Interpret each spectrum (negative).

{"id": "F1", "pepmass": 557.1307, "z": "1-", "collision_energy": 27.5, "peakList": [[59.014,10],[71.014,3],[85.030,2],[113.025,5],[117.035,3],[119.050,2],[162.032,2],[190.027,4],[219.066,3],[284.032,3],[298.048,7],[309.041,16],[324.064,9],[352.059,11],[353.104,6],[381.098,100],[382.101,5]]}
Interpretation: Likely formula C27H26O13 ([M-H]-, ion C27H25O13-).
Fragment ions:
- 59.014 C2H3O2-
- 113.025 C5H5O3-
- 309.041 C17H9O6-
- 352.059 C19H12O7-•
- 353.104 C20H17O6-
- 381.098 C21H17O7-

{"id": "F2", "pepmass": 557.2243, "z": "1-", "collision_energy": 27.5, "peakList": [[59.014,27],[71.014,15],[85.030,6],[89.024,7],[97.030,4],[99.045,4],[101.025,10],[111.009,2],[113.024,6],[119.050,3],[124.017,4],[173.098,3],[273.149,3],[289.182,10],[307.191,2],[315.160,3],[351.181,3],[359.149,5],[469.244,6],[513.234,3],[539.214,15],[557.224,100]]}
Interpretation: Likely formula C26H38O13 ([M-H]-, ion C26H37O13-).
Fragment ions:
- 59.014 C2H3O2-
- 71.014 C3H3O2-
- 85.030 C4H5O2-
- 89.024 C3H5O3-
- 97.030 C5H5O2-
- 99.045 C5H7O2-
- 101.025 C4H5O3-
- 111.009 C5H3O3-
- 113.024 C5H5O3-
- 119.050 C8H7O-
- 124.017 C6H4O3-•
- 173.098 C12H13O-
- 273.149 C17H21O3-
- 289.182 C18H25O3-
- 307.191 C18H27O4-
- 315.160 C19H23O4-
- 351.181 C19H27O6-
- 469.244 C24H37O9- (loss of C2O4)
- 513.234 C25H37O11- (loss of CO2)
- 539.214 C26H35O12- (loss of H2O)
- 557.224 C26H37O13- precursor

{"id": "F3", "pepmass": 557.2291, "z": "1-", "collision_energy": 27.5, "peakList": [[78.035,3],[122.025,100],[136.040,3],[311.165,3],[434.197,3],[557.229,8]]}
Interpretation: Likely formula C32H34N2O7 ([M-H]-, ion C32H33N2O7-). Likely class: Prenol lipids.
Fragment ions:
- 122.025 C6H4NO2-
- 557.229 C32H33N2O7- precursor
Possible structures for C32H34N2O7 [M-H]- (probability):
- 0.43 Scutebarbatine A, CC1=CCCC2C1(C)C(OC(=O)c1cccnc1)C(OC(=O)c1cccnc1)C(C)(O)C2(C)C=CC1=CC(=O)OC1
- 0.57 not listed

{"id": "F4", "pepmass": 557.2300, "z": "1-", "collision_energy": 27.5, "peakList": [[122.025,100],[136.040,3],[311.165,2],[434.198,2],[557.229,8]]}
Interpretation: Likely formula C32H34N2O7 ([M-H]-, ion C32H33N2O7-). Likely class: Prenol lipids.
Fragment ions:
- 122.025 C6H4NO2-
- 557.229 C32H33N2O7- precursor
Possible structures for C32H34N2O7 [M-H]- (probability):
- 0.43 Scutebarbatine A, CC1=CCCC2C1(C)C(OC(=O)c1cccnc1)C(OC(=O)c1cccnc1)C(C)(O)C2(C)C=CC1=CC(=O)OC1
- 0.57 not listed

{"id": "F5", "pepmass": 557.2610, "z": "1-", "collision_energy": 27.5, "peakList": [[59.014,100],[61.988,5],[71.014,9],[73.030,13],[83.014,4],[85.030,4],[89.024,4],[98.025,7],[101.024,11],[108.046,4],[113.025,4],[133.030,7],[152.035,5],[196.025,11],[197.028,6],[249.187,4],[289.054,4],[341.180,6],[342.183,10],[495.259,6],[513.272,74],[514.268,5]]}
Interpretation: Likely formula C27H42O12 ([M-H]-, ion C27H41O12-).
Fragment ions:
- 59.014 C2H3O2-
- 71.014 C3H3O2-
- 73.030 C3H5O2-
- 85.030 C4H5O2-
- 101.024 C4H5O3-
- 133.030 C8H5O2-
- 249.187 C16H25O2-
- 495.259 C26H39O9- (loss of CH2O3)
- 513.272 C26H41O10- (loss of CO2)

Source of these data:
Species named by the depositors: Scutellaria barbata
Acquired on: Q Exactive
Data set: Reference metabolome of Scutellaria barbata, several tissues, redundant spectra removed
